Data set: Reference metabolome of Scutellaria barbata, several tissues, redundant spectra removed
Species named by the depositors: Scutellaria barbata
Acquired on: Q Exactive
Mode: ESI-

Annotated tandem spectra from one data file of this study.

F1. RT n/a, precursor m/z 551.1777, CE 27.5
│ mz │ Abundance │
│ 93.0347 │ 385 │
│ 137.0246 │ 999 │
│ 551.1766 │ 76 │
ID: Ion C26H31O13-, likely [M-H]- of C26H32O13; structure open. Estimated probability 0.99.
Peak formulas, by exact mass: 551.1766 C26H31O13- precursor; 137.0246 C7H5O3-; 93.0347 C6H5O-

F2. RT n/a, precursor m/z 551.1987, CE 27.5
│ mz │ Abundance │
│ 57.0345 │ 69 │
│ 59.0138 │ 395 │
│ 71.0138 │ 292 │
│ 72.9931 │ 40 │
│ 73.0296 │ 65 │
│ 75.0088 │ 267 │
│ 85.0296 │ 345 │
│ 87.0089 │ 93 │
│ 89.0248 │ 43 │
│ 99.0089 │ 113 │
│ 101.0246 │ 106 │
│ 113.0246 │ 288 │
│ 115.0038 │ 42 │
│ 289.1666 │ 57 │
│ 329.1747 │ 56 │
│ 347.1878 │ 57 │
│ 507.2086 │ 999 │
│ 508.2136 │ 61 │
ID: Ion formula C23H35O15-; adduct and structure open. Estimated probability 0.99.
Peak formulas, by exact mass: 507.2086 C22H35O13-; 347.1878 C20H27O5-; 289.1666 C14H25O6-; 115.0038 C4H3O4-; 113.0246 C5H5O3-; 101.0246 C4H5O3-; 99.0089 C4H3O3-; 89.0248 C3H5O3-; 87.0089 C3H3O3-; 85.0296 C4H5O2-; 75.0088 C2H3O3-; 73.0296 C3H5O2-; 72.9931 C2HO3-; 71.0138 C3H3O2-; 59.0138 C2H3O2-; 57.0345 C3H5O-

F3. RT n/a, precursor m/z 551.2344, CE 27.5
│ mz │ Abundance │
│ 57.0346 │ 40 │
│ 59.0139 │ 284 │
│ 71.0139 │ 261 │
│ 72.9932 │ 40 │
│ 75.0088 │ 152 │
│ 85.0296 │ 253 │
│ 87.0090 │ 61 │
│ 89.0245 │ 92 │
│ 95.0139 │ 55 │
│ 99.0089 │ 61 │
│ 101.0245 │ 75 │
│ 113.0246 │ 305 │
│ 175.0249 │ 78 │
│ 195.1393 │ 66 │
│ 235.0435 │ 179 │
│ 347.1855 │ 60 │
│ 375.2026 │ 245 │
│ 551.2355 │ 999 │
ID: Ion formula C24H39O14-; adduct and structure open. Estimated probability 1.00.
Peak formulas, by exact mass: 551.2355 C24H39O14- precursor; 375.2026 C18H31O8-; 195.1393 C12H19O2-; 175.0249 C6H7O6-; 113.0246 C5H5O3-; 101.0245 C4H5O3-; 99.0089 C4H3O3-; 95.0139 C5H3O2-; 89.0245 C3H5O3-; 87.0090 C3H3O3-; 85.0296 C4H5O2-; 75.0088 C2H3O3-; 72.9932 C2HO3-; 71.0139 C3H3O2-; 59.0139 C2H3O2-; 57.0346 C3H5O-

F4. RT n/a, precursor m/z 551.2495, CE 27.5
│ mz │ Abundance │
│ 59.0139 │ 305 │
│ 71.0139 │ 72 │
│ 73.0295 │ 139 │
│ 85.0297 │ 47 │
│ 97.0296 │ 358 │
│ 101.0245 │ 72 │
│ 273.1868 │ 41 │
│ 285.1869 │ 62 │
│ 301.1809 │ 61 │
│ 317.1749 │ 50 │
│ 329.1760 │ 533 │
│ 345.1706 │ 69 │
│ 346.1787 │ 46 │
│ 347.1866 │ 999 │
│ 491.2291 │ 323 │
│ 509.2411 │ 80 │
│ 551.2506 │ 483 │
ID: Ion formula C28H39O11-; adduct and structure open. Estimated probability 1.00.
Peak formulas, by exact mass: 551.2506 C28H39O11- precursor; 509.2411 C26H37O10-; 491.2291 C26H35O9-; 347.1866 C20H27O5-; 345.1706 C20H25O5-; 329.1760 C20H25O4-; 301.1809 C19H25O3-; 285.1869 C19H25O2-; 273.1868 C18H25O2-; 101.0245 C4H5O3-; 97.0296 C5H5O2-; 85.0297 C4H5O2-; 73.0295 C3H5O2-; 71.0139 C3H3O2-; 59.0139 C2H3O2-

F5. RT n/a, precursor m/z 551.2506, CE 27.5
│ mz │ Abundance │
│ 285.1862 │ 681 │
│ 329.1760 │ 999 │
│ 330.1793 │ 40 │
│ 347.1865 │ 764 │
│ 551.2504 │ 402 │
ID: Ion C28H39O11-, likely [M-H]- of C28H40O11; structure open. Class: Prenol lipids. Estimated probability 0.98.
Peak formulas, by exact mass: 551.2504 C28H39O11- precursor; 347.1865 C20H27O5-; 329.1760 C20H25O4-; 285.1862 C19H25O2-

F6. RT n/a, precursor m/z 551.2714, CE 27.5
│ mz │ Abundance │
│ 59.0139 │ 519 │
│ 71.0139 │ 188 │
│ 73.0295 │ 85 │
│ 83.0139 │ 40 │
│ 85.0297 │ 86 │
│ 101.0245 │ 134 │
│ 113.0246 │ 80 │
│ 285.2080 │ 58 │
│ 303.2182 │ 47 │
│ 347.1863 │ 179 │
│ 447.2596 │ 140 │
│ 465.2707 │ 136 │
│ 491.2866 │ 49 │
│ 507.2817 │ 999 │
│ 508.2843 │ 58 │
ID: Ion formula C25H43O13-; adduct and structure open. Estimated probability 0.99.
Peak formulas, by exact mass: 507.2817 C24H43O11-; 465.2707 C22H41O10-; 447.2596 C22H39O9-; 303.2182 C16H31O5-; 285.2080 C16H29O4-; 113.0246 C5H5O3-; 101.0245 C4H5O3-; 85.0297 C4H5O2-; 83.0139 C4H3O2-; 73.0295 C3H5O2-; 71.0139 C3H3O2-; 59.0139 C2H3O2-

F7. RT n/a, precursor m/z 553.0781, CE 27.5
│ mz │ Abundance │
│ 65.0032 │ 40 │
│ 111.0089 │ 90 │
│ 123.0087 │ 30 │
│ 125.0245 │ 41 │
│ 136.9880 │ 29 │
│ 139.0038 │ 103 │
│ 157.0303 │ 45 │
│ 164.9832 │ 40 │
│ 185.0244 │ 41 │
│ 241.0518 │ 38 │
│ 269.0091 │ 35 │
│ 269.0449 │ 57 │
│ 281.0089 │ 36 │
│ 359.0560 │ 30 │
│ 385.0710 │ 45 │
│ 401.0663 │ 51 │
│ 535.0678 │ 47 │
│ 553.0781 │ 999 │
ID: Ion formula C30H17O11-; adduct and structure open. Estimated probability 0.99.
Peak formulas, by exact mass: 553.0781 C30H17O11- precursor; 401.0663 C23H13O7-; 385.0710 C23H13O6-; 359.0560 C21H11O6-; 241.0518 C14H9O4-; 125.0245 C6H5O3-; 111.0089 C5H3O3-; 65.0032 C4HO-

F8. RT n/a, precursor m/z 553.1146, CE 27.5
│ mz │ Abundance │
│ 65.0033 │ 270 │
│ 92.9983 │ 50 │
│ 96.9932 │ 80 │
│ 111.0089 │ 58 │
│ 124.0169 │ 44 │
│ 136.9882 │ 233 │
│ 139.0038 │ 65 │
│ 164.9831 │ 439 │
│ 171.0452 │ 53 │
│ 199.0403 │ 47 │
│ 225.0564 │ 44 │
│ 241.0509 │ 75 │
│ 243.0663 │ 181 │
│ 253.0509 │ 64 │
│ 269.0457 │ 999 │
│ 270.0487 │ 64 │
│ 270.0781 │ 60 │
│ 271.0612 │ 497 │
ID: Ion C31H21O10-, likely [M-H]- of C31H22O10; structure open. Estimated probability 0.98.
Peak formulas, by exact mass: 271.0612 C15H11O5-; 269.0457 C15H9O5-; 253.0509 C15H9O4-; 243.0663 C14H11O4-; 241.0509 C14H9O4-; 225.0564 C14H9O3-; 199.0403 C12H7O3-; 171.0452 C11H7O2-; 111.0089 C5H3O3-; 96.9932 C4HO3-; 65.0033 C4HO-

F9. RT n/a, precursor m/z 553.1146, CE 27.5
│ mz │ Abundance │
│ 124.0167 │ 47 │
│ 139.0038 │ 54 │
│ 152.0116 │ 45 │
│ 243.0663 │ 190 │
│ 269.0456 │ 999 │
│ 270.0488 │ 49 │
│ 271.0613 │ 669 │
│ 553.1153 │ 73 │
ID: Ion C31H21O10-, likely [M-H]- of C31H22O10; structure open. Estimated probability 0.98.
Peak formulas, by exact mass: 553.1153 C31H21O10- precursor; 271.0613 C15H11O5-; 269.0456 C15H9O5-; 243.0663 C14H11O4-

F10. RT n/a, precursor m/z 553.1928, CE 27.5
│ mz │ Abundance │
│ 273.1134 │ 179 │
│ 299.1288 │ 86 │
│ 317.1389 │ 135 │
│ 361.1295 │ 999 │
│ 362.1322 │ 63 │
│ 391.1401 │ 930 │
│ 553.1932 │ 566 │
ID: Ion C26H33O13-, likely [M-H]- of C26H34O13; structure open. Estimated probability 0.99.
Peak formulas, by exact mass: 553.1932 C26H33O13- precursor; 391.1401 C20H23O8-; 361.1295 C19H21O7-; 317.1389 C18H21O5-; 299.1288 C18H19O4-; 273.1134 C16H17O4-

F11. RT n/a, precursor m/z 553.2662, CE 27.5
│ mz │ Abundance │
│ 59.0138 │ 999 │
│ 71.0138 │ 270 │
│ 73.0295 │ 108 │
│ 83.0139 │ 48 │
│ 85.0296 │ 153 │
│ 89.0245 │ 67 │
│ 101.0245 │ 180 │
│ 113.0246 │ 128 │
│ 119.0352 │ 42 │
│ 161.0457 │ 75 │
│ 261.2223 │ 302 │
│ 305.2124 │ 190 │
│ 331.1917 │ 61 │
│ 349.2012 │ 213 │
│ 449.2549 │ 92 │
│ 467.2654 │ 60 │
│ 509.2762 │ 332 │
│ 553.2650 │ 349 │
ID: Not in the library, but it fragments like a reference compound (C=C1C(OC2OC(CO)C(O)C(O)C2O)CC2C(C)(C)C(O)CCC2(C)C1CCC(C)=CCOC(=O)CC(=O)O) offset by -16.0313 = -CH4. So [M-H]- of C28H42O11. Treat the relationship as a lead only.
Peak formulas, by exact mass: 553.2650 C28H41O11- precursor; 509.2762 C27H41O9-; 467.2654 C25H39O8-; 449.2549 C25H37O7-; 161.0457 C6H9O5-; 119.0352 C4H7O4-; 113.0246 C5H5O3-; 101.0245 C4H5O3-; 89.0245 C3H5O3-; 85.0296 C4H5O2-; 83.0139 C4H3O2-; 73.0295 C3H5O2-; 71.0138 C3H3O2-; 59.0138 C2H3O2-

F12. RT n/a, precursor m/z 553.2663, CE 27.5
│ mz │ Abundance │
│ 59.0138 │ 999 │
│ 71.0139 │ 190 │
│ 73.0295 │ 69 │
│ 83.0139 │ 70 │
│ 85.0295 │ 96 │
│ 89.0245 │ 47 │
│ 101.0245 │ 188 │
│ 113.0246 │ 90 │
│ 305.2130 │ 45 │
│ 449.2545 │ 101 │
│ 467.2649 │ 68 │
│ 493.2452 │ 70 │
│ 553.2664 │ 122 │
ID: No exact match. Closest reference: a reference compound, C=C1C(OC2OC(CO)C(O)C(O)C2O)CC2C(C)(C)C(O)CCC2(C)C1CCC(C)=CCOC(=O)CC(=O)O ([M-H]- 569.2967), shifted by -16.0313 (-CH4). So [M-H]- of C28H42O11. Treat the relationship as a lead only.
Peak formulas, by exact mass: 553.2664 C28H41O11- precursor; 467.2649 C25H39O8-; 449.2545 C25H37O7-; 113.0246 C5H5O3-; 101.0245 C4H5O3-; 89.0245 C3H5O3-; 85.0295 C4H5O2-; 83.0139 C4H3O2-; 73.0295 C3H5O2-; 71.0139 C3H3O2-; 59.0138 C2H3O2-
